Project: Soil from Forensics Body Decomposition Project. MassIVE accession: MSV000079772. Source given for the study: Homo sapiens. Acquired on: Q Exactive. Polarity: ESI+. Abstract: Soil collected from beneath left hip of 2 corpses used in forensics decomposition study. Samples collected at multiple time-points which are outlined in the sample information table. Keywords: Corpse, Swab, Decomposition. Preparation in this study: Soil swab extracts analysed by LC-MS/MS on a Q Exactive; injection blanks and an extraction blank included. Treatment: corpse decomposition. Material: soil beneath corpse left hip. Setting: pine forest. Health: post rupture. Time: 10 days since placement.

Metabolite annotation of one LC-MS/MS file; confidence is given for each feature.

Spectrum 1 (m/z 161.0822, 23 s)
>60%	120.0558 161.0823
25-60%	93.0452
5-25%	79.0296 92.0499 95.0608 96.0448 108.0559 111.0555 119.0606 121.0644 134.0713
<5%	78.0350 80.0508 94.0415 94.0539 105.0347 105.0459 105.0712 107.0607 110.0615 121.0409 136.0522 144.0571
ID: Ion formula C8H9N4+; adduct and structure open.
Assigned peaks: 79.0296 C4H3N2+ (C4H6N2 lost); 92.0499 C6H6N+ (C2H3N3 lost); 93.0452 C5H5N2+ (C3H4N2 lost); 95.0608 C5H7N2+ (C3H2N2 lost); 107.0607 C6H7N2+ (C2H2N2 lost); 108.0559 C5H6N3+ (C3H3N lost); 119.0606 C7H7N2+ (CH2N2 lost); 120.0558 C6H6N3+ (C2H3N lost); 121.0644 C6H7N3+•; 134.0713 C7H8N3+ (HCN lost); 161.0823 C8H9N4+ precursor

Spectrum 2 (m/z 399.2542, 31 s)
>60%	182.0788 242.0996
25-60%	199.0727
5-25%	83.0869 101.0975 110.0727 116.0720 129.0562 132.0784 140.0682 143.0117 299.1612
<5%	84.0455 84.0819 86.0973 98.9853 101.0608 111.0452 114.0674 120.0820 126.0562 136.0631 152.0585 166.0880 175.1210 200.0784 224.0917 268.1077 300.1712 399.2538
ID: Unassigned.

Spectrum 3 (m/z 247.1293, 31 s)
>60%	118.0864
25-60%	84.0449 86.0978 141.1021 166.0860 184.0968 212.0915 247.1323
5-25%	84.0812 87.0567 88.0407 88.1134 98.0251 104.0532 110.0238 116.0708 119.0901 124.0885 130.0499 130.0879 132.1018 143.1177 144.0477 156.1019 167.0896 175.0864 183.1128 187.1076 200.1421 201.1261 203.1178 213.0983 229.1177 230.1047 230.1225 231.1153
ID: Ion C10H19N2O5+, likely [M+H]+ of C10H18N2O5; structure open. Likely class: Carboxylic acids and derivatives.
Candidates for C10H18N2O5 [M+H]+, with the chance of each: gamma-glutamylvaline, CC(C)C(NC(=O)CCC(N)C(=O)O)C(=O)O (29%); aspartylleucine, CC(C)CC(NC(=O)C(N)CC(=O)O)C(=O)O (6%); Asp-Ile, CCC(C)C(NC(=O)C(N)CC(=O)O)C(=O)O (3%); other (62%)
Assigned peaks: 84.0449 C4H6NO+ (C6H13NO4 lost); 84.0812 C5H10N+ (C5H9NO5 lost); 110.0238 C5H4NO2+ (C5H15NO3 lost); 116.0708 C5H10NO2+ (C5H9NO3 lost); 118.0864 C5H12NO2+ (C5H7NO3 lost); 130.0499 C5H8NO3+ (C5H11NO2 lost); 132.1018 C6H14NO2+ (C4H5NO3 lost); 141.1021 C7H13N2O+ (C3H6O4 lost); 143.1177 C7H15N2O+ (C3H4O4 lost); 156.1019 C8H14NO2+ (C2H5NO3 lost); 166.0860 C9H12NO2+ (CH7NO3 lost); 175.0864 C10H11N2O+ (H8O4 lost); 183.1128 C9H15N2O2+ (CH2O2 + H2O lost); 184.0968 C9H14NO3+ (CH5NO2 lost); 187.1076 C8H15N2O3+ (C2H4O2 lost); 212.0915 C10H14NO4+ (H2O + NH3 lost); 229.1177 C10H17N2O4+ (H2O lost)

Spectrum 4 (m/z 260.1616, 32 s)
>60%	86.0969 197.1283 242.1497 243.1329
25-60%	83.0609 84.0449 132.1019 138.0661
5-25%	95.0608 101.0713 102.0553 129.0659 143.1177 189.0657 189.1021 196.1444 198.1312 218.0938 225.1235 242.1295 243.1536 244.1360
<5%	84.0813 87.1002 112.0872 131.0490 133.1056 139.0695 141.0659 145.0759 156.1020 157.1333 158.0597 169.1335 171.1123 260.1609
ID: Ion C11H22N3O4+, likely [M+H]+ of C11H21N3O4; structure open. Likely class: Carboxylic acids and derivatives.
Candidates for C11H21N3O4 [M+H]+, with the chance of each: Gln-Ile, CCC(C)C(NC(=O)C(N)CCC(N)=O)C(=O)O (10%); Gln-Leu, CC(C)CC(NC(=O)C(N)CCC(N)=O)C(=O)O (6%); other (84%)
Assigned peaks: 83.0609 C4H7N2+ (C7H15NO4 lost); 84.0449 C4H6NO+ (C7H16N2O3 lost); 86.0969 C5H12N+ (C6H10N2O4 lost); 95.0608 C5H7N2+ (C6H15NO4 lost); 101.0713 C4H9N2O+ (C7H13NO3 lost); 102.0553 C4H8NO2+ (C7H14N2O2 lost); 129.0659 C5H9N2O2+ (C6H13NO2 lost); 132.1019 C6H14NO2+ (C5H8N2O2 lost); 138.0661 C6H8N3O+ (C5H14O3 lost); 143.1177 C7H15N2O+ (C4H7NO3 lost); 157.1333 C8H17N2O+ (C3H5NO3 lost); 189.1021 C11H13N2O+ (H9NO3 lost); 196.1444 C10H18N3O+ (CH2O2 + H2O lost); 197.1283 C10H17N2O2+ (CH5NO2 lost); 225.1235 C11H17N2O3+ (H2O + NH3 lost); 242.1497 C11H20N3O3+ (H2O lost); 243.1329 C11H19N2O4+ (NH3 lost); 260.1609 C11H22N3O4+ precursor

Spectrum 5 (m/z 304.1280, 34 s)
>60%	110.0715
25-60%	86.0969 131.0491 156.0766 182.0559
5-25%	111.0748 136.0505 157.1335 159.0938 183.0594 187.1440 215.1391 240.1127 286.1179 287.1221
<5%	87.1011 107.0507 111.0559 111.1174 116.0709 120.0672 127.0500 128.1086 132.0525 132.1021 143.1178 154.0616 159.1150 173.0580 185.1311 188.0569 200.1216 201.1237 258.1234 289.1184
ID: Ion C15H18N3O4+, likely [M+H]+ of C15H17N3O4; structure open. Likely class: Carboxylic acids and derivatives.
Candidates for C15H17N3O4 [M+H]+, with the chance of each: O=C(CC(O)c1ccccc1)NC(Cc1cnc[nH]1)C(=O)O (in silico) (15%); other (85%)
Assigned peaks: 86.0969 C5H12N+; 110.0715 C5H8N3+ (C10H10O4 lost); 127.0500 C5H7N2O2+ (C10H11NO2 lost); 131.0491 C9H7O+ (C6H11N3O3 lost); 136.0505 C6H6N3O+ (C9H12O3 lost); 156.0766 C6H10N3O2+ (C9H8O2 lost); 182.0559 C7H8N3O3+ (C8H10O lost); 240.1127 C14H14N3O+ (CH2O2 + H2O lost); 286.1179 C15H16N3O3+ (H2O lost)

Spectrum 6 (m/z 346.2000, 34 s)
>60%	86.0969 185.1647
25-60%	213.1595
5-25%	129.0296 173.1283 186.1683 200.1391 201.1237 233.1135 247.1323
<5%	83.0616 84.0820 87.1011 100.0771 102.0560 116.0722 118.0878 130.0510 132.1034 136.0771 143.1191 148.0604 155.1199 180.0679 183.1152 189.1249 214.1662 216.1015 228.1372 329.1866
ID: Ion C15H28N3O6+, likely [M+H]+ of C15H27N3O6; structure open.
Assigned peaks: 86.0969 C5H12N+; 129.0296 C4H5N2O3+; 148.0604 C5H10NO4+ (C10H18N2O2 lost); 173.1283 C8H17N2O2+ (C7H11NO4 lost); 185.1647 C10H21N2O+ (C5H7NO5 lost); 200.1391 C9H18N3O2+ (C6H10O4 lost); 201.1237 C9H17N2O3+ (C6H11NO3 lost); 213.1595 C11H21N2O2+ (C4H7NO4 lost); 216.1015 C13H14NO2+ (C2H14N2O4 lost); 233.1135 C9H17N2O5+ (C6H11NO lost)

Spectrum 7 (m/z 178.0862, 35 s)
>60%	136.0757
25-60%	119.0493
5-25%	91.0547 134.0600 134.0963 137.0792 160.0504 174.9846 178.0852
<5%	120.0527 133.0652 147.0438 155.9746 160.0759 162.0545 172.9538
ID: Ion formula C10H12NO2+; adduct and structure open.
Assigned peaks: 91.0547 C7H7+ (C3H5NO2 lost); 119.0493 C8H7O+ (C2H5NO lost); 134.0600 C8H8NO+ (C2H4O lost); 134.0963 C9H12N+ (CO2 lost); 136.0757 C8H10NO+ (C2H2O lost); 178.0852 C10H12NO2+ precursor

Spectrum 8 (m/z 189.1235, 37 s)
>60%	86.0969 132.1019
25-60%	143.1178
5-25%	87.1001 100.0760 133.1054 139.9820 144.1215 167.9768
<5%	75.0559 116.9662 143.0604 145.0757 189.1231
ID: Ion C8H17N2O3+, likely [M+H]+ of C8H16N2O3; structure open. Likely class: Carboxylic acids and derivatives.
Candidates for C8H16N2O3 [M+H]+, with the chance of each: Gly-Ile, CCC(C)C(NC(=O)CN)C(=O)O (15%); Gly-Leu, CC(C)CC(NC(=O)CN)C(=O)O (12%); other (73%)
Assigned peaks: 86.0969 C5H12N+ (C3H5NO3 lost); 100.0760 C5H10NO+ (C3H7NO2 lost); 132.1019 C6H14NO2+ (C2H3NO lost); 143.1178 C7H15N2O+ (CH2O2 lost); 189.1231 C8H17N2O3+ precursor

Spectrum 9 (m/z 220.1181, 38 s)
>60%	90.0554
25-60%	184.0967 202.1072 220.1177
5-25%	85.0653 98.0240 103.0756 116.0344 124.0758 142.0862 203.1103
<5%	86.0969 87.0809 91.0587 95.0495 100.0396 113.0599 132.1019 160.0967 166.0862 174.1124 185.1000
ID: pantothenic acid, C9H17NO5, [M+H]+, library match (level 2). SMILES CC(C)(CO)C(O)C(=O)NCCC(=O)O. Class: Organooxygen compounds.
Assigned peaks: 85.0653 C5H9O+ (C4H9NO4 lost); 86.0969 C5H12N+ (C4H6O5 lost); 87.0809 C5H11O+ (C4H7NO4 lost); 90.0554 C3H8NO2+ (C6H10O3 lost); 95.0495 C6H7O+ (C3H11NO4 lost); 98.0240 C4H4NO2+ (C5H14O3 lost); 100.0396 C4H6NO2+ (C5H12O3 lost); 103.0756 C5H11O2+ (C4H7NO3 lost); 113.0599 C6H9O2+ (C3H9NO3 lost); 116.0344 C4H6NO3+ (C5H12O2 lost); 124.0758 C7H10NO+ (C2H8O4 lost); 142.0862 C7H12NO2+ (C2H6O3 lost); 160.0967 C7H14NO3+ (C2H4O2 lost); 166.0862 C9H12NO2+ (3 H2O lost); 174.1124 C8H16NO3+ (CH2O2 lost); 184.0967 C9H14NO3+ (2 H2O lost); 202.1072 C9H16NO4+ (H2O lost); 220.1177 C9H18NO5+ precursor

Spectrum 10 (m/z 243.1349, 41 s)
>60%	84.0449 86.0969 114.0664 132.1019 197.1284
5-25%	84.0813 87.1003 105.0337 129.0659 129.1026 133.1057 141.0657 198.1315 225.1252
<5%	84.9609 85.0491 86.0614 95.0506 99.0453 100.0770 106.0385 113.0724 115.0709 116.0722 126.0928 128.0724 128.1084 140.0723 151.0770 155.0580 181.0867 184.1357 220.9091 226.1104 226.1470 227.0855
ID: Ion formula C11H19N2O4+; adduct and structure open. Likely class: Carboxylic acids and derivatives.
Assigned peaks: 84.0449 C4H6NO+ (C7H13NO3 lost); 84.0813 C5H10N+ (C6H9NO4 lost); 86.0969 C5H12N+ (C6H7NO4 lost); 105.0337 C7H5O+ (C4H14N2O3 lost); 129.0659 C5H9N2O2+ (C6H10O2 lost); 129.1026 C6H13N2O+ (C5H6O3 lost); 132.1019 C6H14NO2+ (C5H5NO2 lost); 141.0657 C6H9N2O2+ (C5H10O2 lost); 197.1284 C10H17N2O2+ (CH2O2 lost); 225.1252 C11H17N2O3+ (H2O lost)

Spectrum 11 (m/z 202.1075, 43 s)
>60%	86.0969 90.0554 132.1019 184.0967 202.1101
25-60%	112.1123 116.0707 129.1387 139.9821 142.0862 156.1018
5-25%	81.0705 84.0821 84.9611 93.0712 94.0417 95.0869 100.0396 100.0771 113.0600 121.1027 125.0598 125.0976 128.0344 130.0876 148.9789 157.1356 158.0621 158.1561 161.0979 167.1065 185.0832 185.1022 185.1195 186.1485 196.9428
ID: No confident match or formula.

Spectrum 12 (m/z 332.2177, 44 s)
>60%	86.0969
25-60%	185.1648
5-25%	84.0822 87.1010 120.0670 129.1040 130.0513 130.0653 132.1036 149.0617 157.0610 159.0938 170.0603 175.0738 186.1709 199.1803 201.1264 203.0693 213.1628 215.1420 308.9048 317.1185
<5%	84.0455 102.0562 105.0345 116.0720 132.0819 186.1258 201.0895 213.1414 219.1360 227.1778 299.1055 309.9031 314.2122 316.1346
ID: Ion C15H30N3O5+, likely [M+H]+ of C15H29N3O5; structure open.
Assigned peaks: 86.0969 C5H12N+; 130.0653 C9H8N+; 132.0819 C9H10N+; 157.0610 C6H9N2O3+ (C9H21NO2 lost); 170.0603 C11H8NO+ (C4H22N2O4 lost); 185.1648 C10H21N2O+ (C5H9NO4 lost); 199.1803 C11H23N2O+ (C4H7NO4 lost)
